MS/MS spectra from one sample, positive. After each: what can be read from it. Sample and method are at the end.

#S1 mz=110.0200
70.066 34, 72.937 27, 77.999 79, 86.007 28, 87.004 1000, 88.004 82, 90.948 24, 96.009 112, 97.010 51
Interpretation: No annotation. tR 5.7 min.

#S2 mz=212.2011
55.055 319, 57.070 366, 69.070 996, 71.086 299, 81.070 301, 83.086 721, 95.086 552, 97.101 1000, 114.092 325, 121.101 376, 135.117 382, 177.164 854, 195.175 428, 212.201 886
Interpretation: The ion is C13H26NO+. Estimated probability 1.00. tR 5.5 min.
Peak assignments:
- m/z 55.055 C4H7+
- m/z 57.070 C4H9+
- m/z 69.070 C5H9+
- m/z 71.086 C5H11+
- m/z 81.070 C6H9+
- m/z 83.086 C6H11+
- m/z 95.086 C7H11+
- m/z 97.101 C7H13+
- m/z 114.092 C6H12NO+ (C7H14 lost)
- m/z 135.117 C10H15+ (C3H11NO lost)
- m/z 177.164 C13H21+ (H2O + NH3 lost)
- m/z 195.175 C13H23O+ (NH3 lost)
- m/z 212.201 C13H26NO+ (precursor)

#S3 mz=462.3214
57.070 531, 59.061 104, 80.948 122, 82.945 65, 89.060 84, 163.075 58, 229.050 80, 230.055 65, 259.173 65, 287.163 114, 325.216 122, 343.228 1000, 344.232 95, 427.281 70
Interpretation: C27H44NO5+; most likely C27H40O5 as [M+NH4]+. No structure assigned. Estimated probability 0.92. tR 5.3 min.
Peak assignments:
- m/z 57.070 C4H9+
- m/z 163.075 C10H11O2+
- m/z 229.050 C13H9O4+
- m/z 287.163 C18H23O3+
- m/z 343.228 C22H31O3+

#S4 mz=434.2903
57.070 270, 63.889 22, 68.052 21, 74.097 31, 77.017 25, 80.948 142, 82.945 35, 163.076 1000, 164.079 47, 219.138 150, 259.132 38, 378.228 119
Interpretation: The ion is C25H40NO5+. Estimated probability 1.00. tR 5.3 min.
Peak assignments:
- m/z 57.070 C4H9+
- m/z 163.076 C10H11O2+
- m/z 219.138 C14H19O2+
- m/z 378.228 C21H32NO5+ (C4H8 lost)

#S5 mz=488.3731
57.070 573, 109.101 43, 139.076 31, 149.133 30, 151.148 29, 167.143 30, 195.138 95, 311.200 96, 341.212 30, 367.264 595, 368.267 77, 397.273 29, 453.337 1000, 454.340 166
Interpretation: C30H50NO4+; most likely C30H46O4 as [M+NH4]+. No structure assigned. Estimated probability 0.92. tR 5.7 min.
Peak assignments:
- m/z 57.070 C4H9+
- m/z 109.101 C8H13+
- m/z 195.138 C12H19O2+
- m/z 453.337 C30H45O3+ (H2O + NH3 lost)

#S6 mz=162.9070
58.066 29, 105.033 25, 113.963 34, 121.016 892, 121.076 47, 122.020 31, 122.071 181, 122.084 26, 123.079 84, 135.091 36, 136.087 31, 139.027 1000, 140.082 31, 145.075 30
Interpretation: No confident match or formula. tR 5.8 min.

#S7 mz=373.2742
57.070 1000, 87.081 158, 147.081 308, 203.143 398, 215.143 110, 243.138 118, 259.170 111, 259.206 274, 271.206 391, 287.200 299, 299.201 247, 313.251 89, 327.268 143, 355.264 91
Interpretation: The ion is C24H37O3+. Estimated probability 1.00. tR 5.6 min.
Peak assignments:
- m/z 57.070 C4H9+
- m/z 87.081 C5H11O+
- m/z 147.081 C10H11O+
- m/z 203.143 C14H19O+
- m/z 215.143 C15H19O+
- m/z 243.138 C16H19O2+
- m/z 259.170 C17H23O2+
- m/z 259.206 C18H27O+
- m/z 271.206 C19H27O+
- m/z 287.200 C19H27O2+ (C5H10O lost)
- m/z 299.201 C20H27O2+ (C4H10O lost)
- m/z 327.268 C23H35O+ (CH2O2 lost)
- m/z 355.264 C24H35O2+ (H2O lost)

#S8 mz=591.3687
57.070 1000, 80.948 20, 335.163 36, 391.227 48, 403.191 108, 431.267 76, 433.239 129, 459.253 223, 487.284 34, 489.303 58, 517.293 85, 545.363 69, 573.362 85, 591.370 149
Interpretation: Ion formula probably C37H51O6+. Estimated probability 0.60. tR 5.3 min.
Peak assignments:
- m/z 57.070 C4H9+
- m/z 391.227 C26H31O3+
- m/z 403.191 C26H27O4+
- m/z 433.239 C28H33O4+
- m/z 459.253 C30H35O4+
- m/z 489.303 C32H41O4+
- m/z 517.293 C33H41O5+ (C4H10O lost)
- m/z 545.363 C36H49O4+ (CH2O2 lost)
- m/z 591.370 C37H51O6+ (precursor)

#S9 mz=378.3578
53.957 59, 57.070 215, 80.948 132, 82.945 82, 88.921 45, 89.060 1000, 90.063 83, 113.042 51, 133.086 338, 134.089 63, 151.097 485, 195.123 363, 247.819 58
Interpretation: C21H48NO4+; most likely C21H44O4 as [M+NH4]+. No structure assigned. Estimated probability 0.93. tR 5.2 min.
Peak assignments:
- m/z 57.070 C4H9+
- m/z 151.097 C6H15O4+
Ranked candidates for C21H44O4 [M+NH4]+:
- 2-[2-(2-pentadecoxyethoxy)ethoxy]ethanol, CCCCCCCCCCCCCCCOCCOCCOCCO: 48%
- not listed: 52%

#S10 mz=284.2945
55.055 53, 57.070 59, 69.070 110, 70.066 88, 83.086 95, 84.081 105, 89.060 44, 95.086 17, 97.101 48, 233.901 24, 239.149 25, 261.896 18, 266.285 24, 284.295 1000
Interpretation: The ion is C18H38NO+. Possibly formed in the source. Estimated probability 1.00. tR 6.1 min.
Peak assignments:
- m/z 55.055 C4H7+
- m/z 57.070 C4H9+
- m/z 69.070 C5H9+
- m/z 70.066 C4H8N+
- m/z 83.086 C6H11+
- m/z 84.081 C5H10N+
- m/z 95.086 C7H11+
- m/z 97.101 C7H13+
- m/z 266.285 C18H36N+ (H2O lost)
- m/z 284.295 C18H38NO+ (precursor)

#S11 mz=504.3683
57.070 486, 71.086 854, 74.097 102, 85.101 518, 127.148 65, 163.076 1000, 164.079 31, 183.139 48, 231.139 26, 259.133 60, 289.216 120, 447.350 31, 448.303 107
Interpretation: The ion is C30H50NO5+. Estimated probability 0.97. tR 6.0 min.
Peak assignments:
- m/z 57.070 C4H9+
- m/z 71.086 C5H11+
- m/z 74.097 C4H12N+
- m/z 85.101 C6H13+
- m/z 127.148 C9H19+
- m/z 163.076 C10H11O2+
- m/z 183.139 C11H19O2+
- m/z 259.133 C16H19O3+
- m/z 289.216 C19H29O2+

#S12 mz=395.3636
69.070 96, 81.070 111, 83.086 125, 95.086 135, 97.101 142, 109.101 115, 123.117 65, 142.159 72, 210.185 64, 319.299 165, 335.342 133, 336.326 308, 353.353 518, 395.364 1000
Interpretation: Ion formula probably C24H47N2O2+. Estimated probability 0.78. tR 5.4 min.
Peak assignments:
- m/z 69.070 C5H9+
- m/z 81.070 C6H9+
- m/z 83.086 C6H11+
- m/z 95.086 C7H11+
- m/z 97.101 C7H13+
- m/z 109.101 C8H13+
- m/z 123.117 C9H15+
- m/z 142.159 C9H20N+
- m/z 210.185 C13H24NO+
- m/z 319.299 C22H39O+ (C2H8N2O lost)
- m/z 335.342 C22H43N2+ (C2H4O2 lost)
- m/z 336.326 C22H42NO+ (C2H5NO lost)
- m/z 353.353 C22H45N2O+ (C2H2O lost)
- m/z 395.364 C24H47N2O2+ (precursor)

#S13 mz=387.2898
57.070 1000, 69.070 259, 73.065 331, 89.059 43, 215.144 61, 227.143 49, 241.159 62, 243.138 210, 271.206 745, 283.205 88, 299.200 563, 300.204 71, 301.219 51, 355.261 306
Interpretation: Ion formula probably C25H39O3+. Estimated probability 0.88. tR 6.0 min.
Peak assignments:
- m/z 57.070 C4H9+
- m/z 69.070 C5H9+
- m/z 73.065 C4H9O+
- m/z 215.144 C15H19O+
- m/z 227.143 C16H19O+
- m/z 241.159 C17H21O+
- m/z 243.138 C16H19O2+
- m/z 271.206 C19H27O+
- m/z 283.205 C20H27O+
- m/z 299.200 C20H27O2+ (C5H12O lost)

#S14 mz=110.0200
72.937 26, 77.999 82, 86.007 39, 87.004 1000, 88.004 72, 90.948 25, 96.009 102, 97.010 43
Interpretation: Unknown. tR 5.5 min.

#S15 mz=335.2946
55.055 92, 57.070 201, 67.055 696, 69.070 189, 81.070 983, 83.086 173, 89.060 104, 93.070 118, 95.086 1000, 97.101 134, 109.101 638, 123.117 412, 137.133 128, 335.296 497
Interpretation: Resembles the [M+H-H2O]+ spectrum of FA 20:2;O (m/z 307.2632); the precursor differs by +C2H4. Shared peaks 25, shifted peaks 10. That gives C22H39O2+. Suggests C2H4 more (chain two carbons longer, or two methyls). tR 5.1 min.
Peak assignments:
- m/z 55.055 C4H7+
- m/z 57.070 C4H9+
- m/z 67.055 C5H7+
- m/z 69.070 C5H9+
- m/z 81.070 C6H9+
- m/z 83.086 C6H11+
- m/z 93.070 C7H9+
- m/z 95.086 C7H11+
- m/z 97.101 C7H13+
- m/z 109.101 C8H13+
- m/z 123.117 C9H15+
- m/z 137.133 C10H17+
- m/z 335.296 C22H39O2+ (precursor)

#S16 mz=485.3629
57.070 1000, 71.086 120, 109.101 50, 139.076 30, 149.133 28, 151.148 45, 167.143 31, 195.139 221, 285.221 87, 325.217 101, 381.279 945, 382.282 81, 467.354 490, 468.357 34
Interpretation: The ion is C31H49O4+. Estimated probability 0.99. tR 5.9 min.
Peak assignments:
- m/z 57.070 C4H9+
- m/z 71.086 C5H11+
- m/z 109.101 C8H13+
- m/z 151.148 C11H19+
- m/z 195.139 C12H19O2+
- m/z 285.221 C20H29O+
- m/z 325.217 C22H29O2+
- m/z 381.279 C26H37O2+
- m/z 467.354 C31H47O3+ (H2O lost)

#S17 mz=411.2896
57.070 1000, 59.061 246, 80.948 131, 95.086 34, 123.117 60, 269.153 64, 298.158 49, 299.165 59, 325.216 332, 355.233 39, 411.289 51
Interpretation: The ion is C27H39O3+. Estimated probability 0.97. tR 5.4 min.
Peak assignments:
- m/z 57.070 C4H9+
- m/z 123.117 C9H15+
- m/z 269.153 C18H21O2+
- m/z 299.165 C19H23O3+
- m/z 325.216 C22H29O2+ (C5H10O lost)
- m/z 411.289 C27H39O3+ (precursor)

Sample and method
Source given for the study: environmental samples
Mass spectrometer: Q Exactive
Preparation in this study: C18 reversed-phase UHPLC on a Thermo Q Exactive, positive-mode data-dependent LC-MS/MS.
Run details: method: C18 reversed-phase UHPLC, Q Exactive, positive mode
Title: EMP 500 Metabolomics
Tags: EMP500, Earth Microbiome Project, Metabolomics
